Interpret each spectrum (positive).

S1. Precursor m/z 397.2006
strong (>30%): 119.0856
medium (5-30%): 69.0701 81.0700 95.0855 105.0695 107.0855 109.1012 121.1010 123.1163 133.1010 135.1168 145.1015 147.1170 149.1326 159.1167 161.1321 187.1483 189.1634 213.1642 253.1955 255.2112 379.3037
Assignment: Composition C24H29O5+; not identified further. Estimated probability 0.94. Retention 5.6 min.
Annotated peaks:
m/z 69.0701 C5H9+
m/z 81.0700 C6H9+
m/z 95.0855 C7H11+
m/z 105.0695 C8H9+
m/z 107.0855 C8H11+
m/z 109.1012 C8H13+
m/z 119.0856 C9H11+
m/z 121.1010 C9H13+
m/z 123.1163 C9H15+
m/z 133.1010 C10H13+
m/z 135.1168 C10H15+
m/z 145.1015 C11H13+
m/z 147.1170 C11H15+
m/z 149.1326 C11H17+
m/z 159.1167 C12H15+
m/z 161.1321 C12H17+
m/z 187.1483 C14H19+
m/z 189.1634 C14H21+
m/z 213.1642 C16H21+
m/z 253.1955 C19H25+

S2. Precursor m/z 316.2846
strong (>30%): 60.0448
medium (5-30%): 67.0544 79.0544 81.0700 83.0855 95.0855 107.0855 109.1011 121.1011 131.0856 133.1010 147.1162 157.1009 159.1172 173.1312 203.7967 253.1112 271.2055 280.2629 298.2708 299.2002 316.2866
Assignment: C18H38NO3+; most likely C18H37NO3 as [M+H]+. No structure assigned. Estimated probability 0.74. Retention 5.4 min.
Annotated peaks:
m/z 60.0448 C2H6NO+
m/z 67.0544 C5H7+
m/z 79.0544 C6H7+
m/z 81.0700 C6H9+
m/z 83.0855 C6H11+
m/z 95.0855 C7H11+
m/z 107.0855 C8H11+
m/z 109.1011 C8H13+
m/z 121.1011 C9H13+
m/z 131.0856 C10H11+
m/z 133.1010 C10H13+
m/z 147.1162 C11H15+
m/z 159.1172 C12H15+
m/z 280.2629 C18H34NO+ (loss of 2 H2O)
m/z 316.2866 C18H38NO3+ precursor

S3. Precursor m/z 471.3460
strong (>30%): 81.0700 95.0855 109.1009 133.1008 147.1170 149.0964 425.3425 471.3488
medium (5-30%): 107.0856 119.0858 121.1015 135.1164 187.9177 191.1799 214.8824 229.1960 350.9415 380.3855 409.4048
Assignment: Composition C30H47O4+; not identified further. Estimated probability 1.00. Retention 6.4 min.
Annotated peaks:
m/z 81.0700 C6H9+
m/z 95.0855 C7H11+
m/z 107.0856 C8H11+
m/z 109.1009 C8H13+
m/z 119.0858 C9H11+
m/z 121.1015 C9H13+
m/z 133.1008 C10H13+
m/z 135.1164 C10H15+
m/z 147.1170 C11H15+
m/z 149.0964 C10H13O+
m/z 191.1799 C14H23+
m/z 425.3425 C29H45O2+ (loss of CH2O2)
m/z 471.3488 C30H47O4+ precursor

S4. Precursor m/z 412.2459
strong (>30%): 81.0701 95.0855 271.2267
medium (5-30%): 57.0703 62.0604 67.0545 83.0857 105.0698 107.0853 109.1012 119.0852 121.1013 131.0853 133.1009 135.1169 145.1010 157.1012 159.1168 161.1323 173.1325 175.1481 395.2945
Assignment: lysophosphatidylethanolamine; LPE 13:0; C18H38NO7P; [M+H]+. Retention 5.3 min.
Annotated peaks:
m/z 57.0703 C4H9+
m/z 62.0604 C2H8NO+
m/z 67.0545 C5H7+
m/z 81.0701 C6H9+
m/z 83.0857 C6H11+
m/z 95.0855 C7H11+
m/z 105.0698 C8H9+
m/z 107.0853 C8H11+
m/z 109.1012 C8H13+
m/z 119.0852 C9H11+
m/z 121.1013 C9H13+
m/z 131.0853 C10H11+
m/z 133.1009 C10H13+
m/z 135.1169 C10H15+
m/z 145.1010 C11H13+
m/z 157.1012 C12H13+
m/z 159.1168 C12H15+
m/z 161.1323 C12H17+
m/z 173.1325 C13H17+
m/z 175.1481 C13H19+
m/z 271.2267 C16H31O3+

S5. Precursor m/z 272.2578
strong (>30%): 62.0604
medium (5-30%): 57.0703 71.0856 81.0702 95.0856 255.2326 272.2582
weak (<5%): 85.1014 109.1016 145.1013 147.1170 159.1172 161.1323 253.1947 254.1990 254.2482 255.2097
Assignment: Fragments are those of a N-acylethanolamine. Mass fits NAE 14:0, C16H33NO2, as [M+H]+. Retention 6.5 min.
Annotated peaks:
m/z 57.0703 C4H9+
m/z 62.0604 C2H8NO+
m/z 71.0856 C5H11+
m/z 81.0702 C6H9+
m/z 85.1014 C6H13+
m/z 95.0856 C7H11+
m/z 109.1016 C8H13+
m/z 254.2482 C16H32NO+ (loss of H2O)
m/z 255.2326 C16H31O2+ (loss of NH3)
m/z 272.2582 C16H34NO2+ precursor

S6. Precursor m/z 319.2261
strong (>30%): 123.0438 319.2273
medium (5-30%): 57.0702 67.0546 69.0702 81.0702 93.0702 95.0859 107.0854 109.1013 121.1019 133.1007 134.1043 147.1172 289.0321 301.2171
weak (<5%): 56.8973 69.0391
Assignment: Composition C20H31O3+; not identified further. Estimated probability 0.99. Retention 6.0 min.
Annotated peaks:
m/z 57.0702 C4H9+
m/z 67.0546 C5H7+
m/z 69.0702 C5H9+
m/z 81.0702 C6H9+
m/z 93.0702 C7H9+
m/z 95.0859 C7H11+
m/z 107.0854 C8H11+
m/z 109.1013 C8H13+
m/z 121.1019 C9H13+
m/z 123.0438 C7H7O2+
m/z 133.1007 C10H13+
m/z 147.1172 C11H15+
m/z 301.2171 C20H29O2+ (loss of H2O)
m/z 319.2273 C20H31O3+ precursor

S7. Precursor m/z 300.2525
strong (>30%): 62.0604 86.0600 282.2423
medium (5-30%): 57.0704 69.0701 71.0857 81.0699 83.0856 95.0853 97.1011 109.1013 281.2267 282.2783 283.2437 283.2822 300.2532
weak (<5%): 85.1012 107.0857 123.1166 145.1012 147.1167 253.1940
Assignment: C17H34NO3+; most likely C17H33NO3 as [M+H]+. No structure assigned. Estimated probability 0.85. Retention 6.2 min.
Annotated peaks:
m/z 57.0704 C4H9+
m/z 62.0604 C2H8NO+
m/z 69.0701 C5H9+
m/z 71.0857 C5H11+
m/z 81.0699 C6H9+
m/z 83.0856 C6H11+
m/z 86.0600 C4H8NO+
m/z 95.0853 C7H11+
m/z 97.1011 C7H13+
m/z 109.1013 C8H13+
m/z 282.2423 C17H32NO2+ (loss of H2O)
m/z 300.2532 C17H34NO3+ precursor
Possible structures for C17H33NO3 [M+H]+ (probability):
CCCCCCCCCCCCC(=O)CC(=O)NCCO (in silico) (0.06)
2-[methyl(tetradecanoyl)amino]acetic acid, CCCCCCCCCCCCCC(=O)N(C)CC(=O)O (0.03)
CCCCC(=O)CCCCCCCCCC(=O)NCCO (in silico) (0.03)
not listed (0.88)

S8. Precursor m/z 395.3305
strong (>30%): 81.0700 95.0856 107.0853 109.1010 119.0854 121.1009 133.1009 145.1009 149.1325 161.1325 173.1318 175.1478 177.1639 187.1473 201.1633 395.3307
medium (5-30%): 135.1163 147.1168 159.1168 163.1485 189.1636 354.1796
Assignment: Composition C28H43O+; not identified further. Estimated probability 0.99. Retention 6.5 min.
Annotated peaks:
m/z 81.0700 C6H9+
m/z 95.0856 C7H11+
m/z 107.0853 C8H11+
m/z 109.1010 C8H13+
m/z 119.0854 C9H11+
m/z 121.1009 C9H13+
m/z 133.1009 C10H13+
m/z 135.1163 C10H15+
m/z 145.1009 C11H13+
m/z 147.1168 C11H15+
m/z 149.1325 C11H17+
m/z 159.1168 C12H15+
m/z 161.1325 C12H17+
m/z 163.1485 C12H19+
m/z 173.1318 C13H17+
m/z 175.1478 C13H19+
m/z 177.1639 C13H21+
m/z 187.1473 C14H19+
m/z 189.1636 C14H21+
m/z 201.1633 C15H21+
m/z 395.3307 C28H43O+ precursor

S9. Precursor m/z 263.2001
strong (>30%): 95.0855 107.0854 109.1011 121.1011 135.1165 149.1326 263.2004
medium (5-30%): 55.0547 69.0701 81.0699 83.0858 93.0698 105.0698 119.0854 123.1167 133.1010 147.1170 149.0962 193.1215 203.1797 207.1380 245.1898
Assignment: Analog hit: FA 18:3;O | [M+H-H2O]+ | delta -14.0157 | -CH2. Ion formula C17H27O2+. The formula is firmer than the structure. Retention 5.2 min.
Annotated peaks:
m/z 69.0701 C5H9+
m/z 81.0699 C6H9+
m/z 83.0858 C6H11+
m/z 93.0698 C7H9+
m/z 95.0855 C7H11+
m/z 105.0698 C8H9+
m/z 107.0854 C8H11+
m/z 109.1011 C8H13+
m/z 119.0854 C9H11+
m/z 121.1011 C9H13+
m/z 123.1167 C9H15+
m/z 133.1010 C10H13+
m/z 135.1165 C10H15+
m/z 147.1170 C11H15+
m/z 149.0962 C10H13O+
m/z 149.1326 C11H17+
m/z 193.1215 C12H17O2+ (loss of C5H10)
m/z 203.1797 C15H23+ (loss of C2H4O2)
m/z 207.1380 C13H19O2+ (loss of C4H8)
m/z 245.1898 C17H25O+ (loss of H2O)
m/z 263.2004 C17H27O2+ precursor

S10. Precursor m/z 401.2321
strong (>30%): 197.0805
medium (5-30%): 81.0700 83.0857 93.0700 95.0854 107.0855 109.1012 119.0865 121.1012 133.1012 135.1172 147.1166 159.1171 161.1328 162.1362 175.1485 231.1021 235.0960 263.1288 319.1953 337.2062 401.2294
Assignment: Composition C24H33O5+; not identified further. Estimated probability 0.92. Retention 6.7 min.
Annotated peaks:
m/z 81.0700 C6H9+
m/z 83.0857 C6H11+
m/z 93.0700 C7H9+
m/z 95.0854 C7H11+
m/z 107.0855 C8H11+
m/z 109.1012 C8H13+
m/z 121.1012 C9H13+
m/z 133.1012 C10H13+
m/z 135.1172 C10H15+
m/z 147.1166 C11H15+
m/z 159.1171 C12H15+
m/z 161.1328 C12H17+
m/z 175.1485 C13H19+
m/z 197.0805 C10H13O4+
m/z 231.1021 C14H15O3+
m/z 235.0960 C13H15O4+
m/z 401.2294 C24H33O5+ precursor

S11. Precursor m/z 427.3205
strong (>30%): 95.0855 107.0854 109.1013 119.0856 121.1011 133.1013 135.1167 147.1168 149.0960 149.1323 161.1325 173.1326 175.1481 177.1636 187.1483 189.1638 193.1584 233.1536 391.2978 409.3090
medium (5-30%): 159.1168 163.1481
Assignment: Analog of 3-Hydroxy-11-ursen-28,13-olide (CC1CCC23CCC4(C)C5(C)CCC6C(C)(C)C(O)CCC6(C)C5C=CC4(OC2=O)C3C1C); mass difference -28.0313, -C2H4. Ion C28H43O3+, neutral C28H42O3. Treat the relationship as a lead only. Retention 6.2 min.
Annotated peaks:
m/z 95.0855 C7H11+
m/z 107.0854 C8H11+
m/z 109.1013 C8H13+
m/z 119.0856 C9H11+
m/z 121.1011 C9H13+
m/z 133.1013 C10H13+
m/z 135.1167 C10H15+
m/z 147.1168 C11H15+
m/z 149.1323 C11H17+
m/z 159.1168 C12H15+
m/z 161.1325 C12H17+
m/z 163.1481 C12H19+
m/z 173.1326 C13H17+
m/z 175.1481 C13H19+
m/z 177.1636 C13H21+
m/z 187.1483 C14H19+
m/z 189.1638 C14H21+
m/z 193.1584 C13H21O+
m/z 409.3090 C28H41O2+ (loss of H2O)

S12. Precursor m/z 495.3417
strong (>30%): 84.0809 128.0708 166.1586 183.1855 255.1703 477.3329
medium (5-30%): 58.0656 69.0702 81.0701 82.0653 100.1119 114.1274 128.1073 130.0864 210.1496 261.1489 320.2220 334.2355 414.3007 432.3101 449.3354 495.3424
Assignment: Composition C27H47N2O6+; not identified further. Estimated probability 0.93. Retention 5.1 min.
Annotated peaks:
m/z 58.0656 C3H8N+
m/z 69.0702 C5H9+
m/z 81.0701 C6H9+
m/z 82.0653 C5H8N+
m/z 84.0809 C5H10N+
m/z 100.1119 C6H14N+
m/z 114.1274 C7H16N+
m/z 128.0708 C6H10NO2+
m/z 128.1073 C7H14NO+
m/z 130.0864 C6H12NO2+
m/z 166.1586 C11H20N+
m/z 183.1855 C11H23N2+
m/z 210.1496 C12H20NO2+
m/z 255.1703 C13H23N2O3+
m/z 261.1489 C16H21O3+
m/z 320.2220 C19H30NO3+
m/z 414.3007 C26H40NO3+ (loss of CH7NO3)
m/z 432.3101 C26H42NO4+ (loss of CH5NO2)
m/z 449.3354 C26H45N2O4+ (loss of CH2O2)
m/z 477.3329 C27H45N2O5+ (loss of H2O)
m/z 495.3424 C27H47N2O6+ precursor

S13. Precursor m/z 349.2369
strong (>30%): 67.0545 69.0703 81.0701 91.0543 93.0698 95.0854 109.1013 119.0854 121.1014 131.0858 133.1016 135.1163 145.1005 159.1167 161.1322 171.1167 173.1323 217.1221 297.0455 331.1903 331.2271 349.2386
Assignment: Composition C21H33O4+; not identified further. Estimated probability 1.00. Retention 5.1 min.
Annotated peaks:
m/z 67.0545 C5H7+
m/z 69.0703 C5H9+
m/z 81.0701 C6H9+
m/z 91.0543 C7H7+
m/z 93.0698 C7H9+
m/z 95.0854 C7H11+
m/z 109.1013 C8H13+
m/z 119.0854 C9H11+
m/z 121.1014 C9H13+
m/z 131.0858 C10H11+
m/z 133.1016 C10H13+
m/z 135.1163 C10H15+
m/z 145.1005 C11H13+
m/z 159.1167 C12H15+
m/z 161.1322 C12H17+
m/z 171.1167 C13H15+
m/z 173.1323 C13H17+
m/z 217.1221 C14H17O2+
m/z 331.2271 C21H31O3+ (loss of H2O)
m/z 349.2386 C21H33O4+ precursor

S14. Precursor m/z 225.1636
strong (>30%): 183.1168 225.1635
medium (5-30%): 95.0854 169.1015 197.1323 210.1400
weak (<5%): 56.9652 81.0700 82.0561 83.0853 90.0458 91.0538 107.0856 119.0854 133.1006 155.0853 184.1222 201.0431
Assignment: Composition C17H21+; not identified further. Estimated probability 1.00. Retention 5.8 min.
Annotated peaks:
m/z 81.0700 C6H9+
m/z 83.0853 C6H11+
m/z 91.0538 C7H7+
m/z 95.0854 C7H11+
m/z 107.0856 C8H11+
m/z 119.0854 C9H11+
m/z 133.1006 C10H13+ (loss of C7H8)
m/z 155.0853 C12H11+ (loss of C5H10)
m/z 169.1015 C13H13+ (loss of C4H8)
m/z 183.1168 C14H15+ (loss of C3H6)
m/z 197.1323 C15H17+ (loss of C2H4)
m/z 210.1400 C16H18+•
m/z 225.1635 C17H21+ precursor

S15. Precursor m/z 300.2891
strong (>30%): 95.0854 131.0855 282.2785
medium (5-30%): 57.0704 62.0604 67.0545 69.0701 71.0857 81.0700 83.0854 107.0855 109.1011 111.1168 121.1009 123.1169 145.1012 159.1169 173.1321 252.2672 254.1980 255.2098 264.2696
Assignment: C18H38NO2+; most likely C18H37NO2 as [M+H]+. No structure assigned. Estimated probability 0.82. Retention 6.0 min.
Annotated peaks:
m/z 57.0704 C4H9+
m/z 62.0604 C2H8NO+
m/z 67.0545 C5H7+
m/z 69.0701 C5H9+
m/z 71.0857 C5H11+
m/z 81.0700 C6H9+
m/z 83.0854 C6H11+
m/z 95.0854 C7H11+
m/z 107.0855 C8H11+
m/z 109.1011 C8H13+
m/z 111.1168 C8H15+
m/z 121.1009 C9H13+
m/z 123.1169 C9H15+
m/z 282.2785 C18H36NO+ (loss of H2O)

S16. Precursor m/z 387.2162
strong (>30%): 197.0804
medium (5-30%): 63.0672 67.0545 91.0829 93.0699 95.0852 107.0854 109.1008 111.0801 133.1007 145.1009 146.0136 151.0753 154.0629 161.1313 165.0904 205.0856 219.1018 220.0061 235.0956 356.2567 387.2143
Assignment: Composition C23H31O5+; not identified further. Estimated probability 0.96. Retention 6.6 min.
Annotated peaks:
m/z 67.0545 C5H7+
m/z 93.0699 C7H9+
m/z 95.0852 C7H11+
m/z 107.0854 C8H11+
m/z 109.1008 C8H13+
m/z 111.0801 C7H11O+
m/z 133.1007 C10H13+
m/z 145.1009 C11H13+
m/z 151.0753 C9H11O2+
m/z 165.0904 C10H13O2+
m/z 197.0804 C10H13O4+
m/z 205.0856 C12H13O3+
m/z 219.1018 C13H15O3+
m/z 235.0956 C13H15O4+
m/z 387.2143 C23H31O5+ precursor

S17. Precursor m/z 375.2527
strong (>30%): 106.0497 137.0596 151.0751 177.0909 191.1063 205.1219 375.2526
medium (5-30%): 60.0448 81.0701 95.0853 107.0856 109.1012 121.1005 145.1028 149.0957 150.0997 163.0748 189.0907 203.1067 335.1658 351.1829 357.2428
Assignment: Composition C23H35O4+; not identified further. Estimated probability 1.00. Retention 6.5 min.
Annotated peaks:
m/z 81.0701 C6H9+
m/z 95.0853 C7H11+
m/z 107.0856 C8H11+
m/z 109.1012 C8H13+
m/z 121.1005 C9H13+
m/z 137.0596 C8H9O2+
m/z 149.0957 C10H13O+
m/z 151.0751 C9H11O2+
m/z 163.0748 C10H11O2+
m/z 177.0909 C11H13O2+
m/z 189.0907 C12H13O2+
m/z 191.1063 C12H15O2+
m/z 203.1067 C13H15O2+
m/z 205.1219 C13H17O2+
m/z 357.2428 C23H33O3+ (loss of H2O)
m/z 375.2526 C23H35O4+ precursor

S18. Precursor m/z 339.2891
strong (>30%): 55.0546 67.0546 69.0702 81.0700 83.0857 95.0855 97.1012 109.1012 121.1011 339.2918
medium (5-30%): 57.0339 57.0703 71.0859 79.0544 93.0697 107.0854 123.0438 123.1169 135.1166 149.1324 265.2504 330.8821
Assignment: MG 18:1, C21H40O4, [M+H-H2O]+ (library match). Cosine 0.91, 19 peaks. Retention 6.6 min.
Annotated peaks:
m/z 55.0546 C4H7+
m/z 57.0339 C3H5O+
m/z 57.0703 C4H9+
m/z 67.0546 C5H7+
m/z 69.0702 C5H9+
m/z 71.0859 C5H11+
m/z 79.0544 C6H7+
m/z 81.0700 C6H9+
m/z 83.0857 C6H11+
m/z 93.0697 C7H9+
m/z 95.0855 C7H11+
m/z 97.1012 C7H13+
m/z 107.0854 C8H11+
m/z 109.1012 C8H13+
m/z 121.1011 C9H13+
m/z 123.1169 C9H15+
m/z 135.1166 C10H15+
m/z 149.1324 C11H17+
m/z 339.2918 C21H39O3+ precursor

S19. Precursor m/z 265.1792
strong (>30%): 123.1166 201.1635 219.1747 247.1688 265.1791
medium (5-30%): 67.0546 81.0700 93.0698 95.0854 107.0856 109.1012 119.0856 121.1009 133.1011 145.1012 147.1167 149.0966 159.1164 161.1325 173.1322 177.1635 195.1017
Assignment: C16H25O3+; most likely C16H24O3 as [M+H]+. No structure assigned. Estimated probability 0.80. Retention 6.6 min.
Annotated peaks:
m/z 67.0546 C5H7+
m/z 81.0700 C6H9+
m/z 93.0698 C7H9+
m/z 95.0854 C7H11+
m/z 107.0856 C8H11+
m/z 109.1012 C8H13+
m/z 119.0856 C9H11+
m/z 121.1009 C9H13+
m/z 123.1166 C9H15+
m/z 133.1011 C10H13+
m/z 145.1012 C11H13+
m/z 147.1167 C11H15+
m/z 149.0966 C10H13O+
m/z 159.1164 C12H15+
m/z 161.1325 C12H17+
m/z 173.1322 C13H17+ (loss of C3H8O3)
m/z 177.1635 C13H21+ (loss of C3H4O3)
m/z 195.1017 C11H15O3+ (loss of C5H10)
m/z 201.1635 C15H21+ (loss of CH2O2 + H2O)
m/z 219.1747 C15H23O+ (loss of CH2O2)
m/z 247.1688 C16H23O2+ (loss of H2O)
m/z 265.1791 C16H25O3+ precursor

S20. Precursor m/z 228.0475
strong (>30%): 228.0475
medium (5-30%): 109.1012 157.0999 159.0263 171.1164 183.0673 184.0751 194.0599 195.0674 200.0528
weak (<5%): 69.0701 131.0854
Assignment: Composition C13H10NOS+; not identified further. Estimated probability 1.00. Retention 5.6 min.
Annotated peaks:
m/z 159.0263 C10H7S+ (loss of C3H3NO)
m/z 183.0673 C12H9NO+•
m/z 184.0751 C12H10NO+ (loss of CS)
m/z 194.0599 C13H8NO+ (loss of H2S)
m/z 195.0674 C13H9NO+•
m/z 200.0528 C12H10NS+ (loss of CO)
m/z 228.0475 C13H10NOS+ precursor

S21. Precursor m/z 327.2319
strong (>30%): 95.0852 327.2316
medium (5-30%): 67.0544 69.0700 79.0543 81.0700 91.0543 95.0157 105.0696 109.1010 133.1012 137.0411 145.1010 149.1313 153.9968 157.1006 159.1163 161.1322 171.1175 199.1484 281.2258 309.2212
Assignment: Composition C22H31O2+; not identified further. Estimated probability 0.98. Retention 6.6 min.
Annotated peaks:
m/z 67.0544 C5H7+
m/z 69.0700 C5H9+
m/z 79.0543 C6H7+
m/z 81.0700 C6H9+
m/z 91.0543 C7H7+
m/z 95.0852 C7H11+
m/z 105.0696 C8H9+
m/z 109.1010 C8H13+
m/z 133.1012 C10H13+
m/z 145.1010 C11H13+
m/z 157.1006 C12H13+
m/z 159.1163 C12H15+
m/z 161.1322 C12H17+
m/z 171.1175 C13H15+
m/z 199.1484 C15H19+
m/z 281.2258 C21H29+ (loss of CH2O2)
m/z 309.2212 C22H29O+ (loss of H2O)
m/z 327.2316 C22H31O2+ precursor

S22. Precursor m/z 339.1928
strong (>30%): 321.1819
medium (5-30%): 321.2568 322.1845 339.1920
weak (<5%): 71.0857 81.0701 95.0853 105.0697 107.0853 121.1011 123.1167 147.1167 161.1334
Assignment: C20H28NaO3+; most likely C20H28O3 as [M+Na]+. No structure assigned. Estimated probability 0.88. Retention 5.9 min.
Annotated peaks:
m/z 321.1819 C20H26NaO2+ (loss of H2O)
m/z 339.1920 C20H28NaO3+ precursor
Possible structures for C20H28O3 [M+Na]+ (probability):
CC(C)(O)c1ccc2c(c1)CCC1C(C)(C(=O)O)CCCC21C (0.44)
CC(C)c1ccc2c(c1)C(O)CC1C(C)(C(=O)O)CCCC21C (0.10)
not listed (0.46)

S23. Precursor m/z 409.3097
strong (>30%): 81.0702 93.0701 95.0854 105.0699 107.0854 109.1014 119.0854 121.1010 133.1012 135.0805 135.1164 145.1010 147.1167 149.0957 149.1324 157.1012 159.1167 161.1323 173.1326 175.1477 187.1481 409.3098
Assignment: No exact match. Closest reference: enoxolone, CC1(C(=O)O)CCC2(C)CCC3(C)C(=CC(=O)C4C5(C)CCC(O)C(C)(C)C5CCC43C)C2C1 ([M+H-H2O]+ 453.3363), shifted by -44.0262 (-C2H4O). That gives C28H41O2+. The link is tentative. Retention 5.4 min.
Annotated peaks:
m/z 81.0702 C6H9+
m/z 93.0701 C7H9+
m/z 95.0854 C7H11+
m/z 105.0699 C8H9+
m/z 107.0854 C8H11+
m/z 109.1014 C8H13+
m/z 119.0854 C9H11+
m/z 121.1010 C9H13+
m/z 133.1012 C10H13+
m/z 135.0805 C9H11O+
m/z 135.1164 C10H15+
m/z 145.1010 C11H13+
m/z 147.1167 C11H15+
m/z 149.0957 C10H13O+
m/z 149.1324 C11H17+
m/z 157.1012 C12H13+
m/z 159.1167 C12H15+
m/z 161.1323 C12H17+
m/z 173.1326 C13H17+
m/z 175.1477 C13H19+
m/z 187.1481 C14H19+
m/z 409.3098 C28H41O2+ precursor

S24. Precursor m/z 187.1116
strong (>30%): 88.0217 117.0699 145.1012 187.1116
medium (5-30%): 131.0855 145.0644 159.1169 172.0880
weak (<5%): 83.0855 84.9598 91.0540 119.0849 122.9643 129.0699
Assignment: Composition C13H15O+; not identified further. Estimated probability 0.99. Retention 6.1 min.
Annotated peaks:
m/z 83.0855 C6H11+
m/z 91.0540 C7H7+ (loss of C6H8O)
m/z 117.0699 C9H9+ (loss of C4H6O)
m/z 119.0849 C9H11+ (loss of C4H4O)
m/z 129.0699 C10H9+ (loss of C3H6O)
m/z 131.0855 C10H11+ (loss of C3H4O)
m/z 145.0644 C10H9O+ (loss of C3H6)
m/z 145.1012 C11H13+ (loss of C2H2O)
m/z 159.1169 C12H15+ (loss of CO)
m/z 172.0880 C12H12O+•
m/z 187.1116 C13H15O+ precursor

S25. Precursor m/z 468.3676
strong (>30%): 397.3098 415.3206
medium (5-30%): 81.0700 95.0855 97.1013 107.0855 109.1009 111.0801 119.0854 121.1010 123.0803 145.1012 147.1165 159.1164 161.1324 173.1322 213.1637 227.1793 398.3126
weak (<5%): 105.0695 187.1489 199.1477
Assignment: [M+NH4]+, C27H46O5, CC(CCCC(C)C1CCC2C3C(O)CC4CC(O)CCC4(C)C3CC(O)C12C)C(=O)O, trihydroxycholestanoic acid [level 2]. Retention 5.8 min.
Annotated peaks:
m/z 81.0700 C6H9+
m/z 95.0855 C7H11+
m/z 97.1013 C7H13+
m/z 105.0695 C8H9+
m/z 107.0855 C8H11+
m/z 109.1009 C8H13+
m/z 119.0854 C9H11+
m/z 121.1010 C9H13+
m/z 145.1012 C11H13+
m/z 147.1165 C11H15+
m/z 159.1164 C12H15+
m/z 161.1324 C12H17+
m/z 173.1322 C13H17+
m/z 187.1489 C14H19+
m/z 199.1477 C15H19+
m/z 213.1637 C16H21+
m/z 227.1793 C17H23+
m/z 397.3098 C27H41O2+ (loss of H9NO3)
m/z 415.3206 C27H43O3+ (loss of 2 H2O + NH3)

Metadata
Organism or sample type: Mus musculus
Acquired on: Q Exactive
Preparation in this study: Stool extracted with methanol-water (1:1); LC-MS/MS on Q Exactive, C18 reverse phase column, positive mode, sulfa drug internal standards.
Time: pre sleep deprivation
Extract: methanol-water (1:1)
Strain: C57BL/6N
Latitude and longitude as deposited: 42.06 N, 87.67 W
Material: stool
Method: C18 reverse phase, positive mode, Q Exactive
Sleep: ad libitum
Treatment: MV
Study: ONR Primary - Stool
Accession: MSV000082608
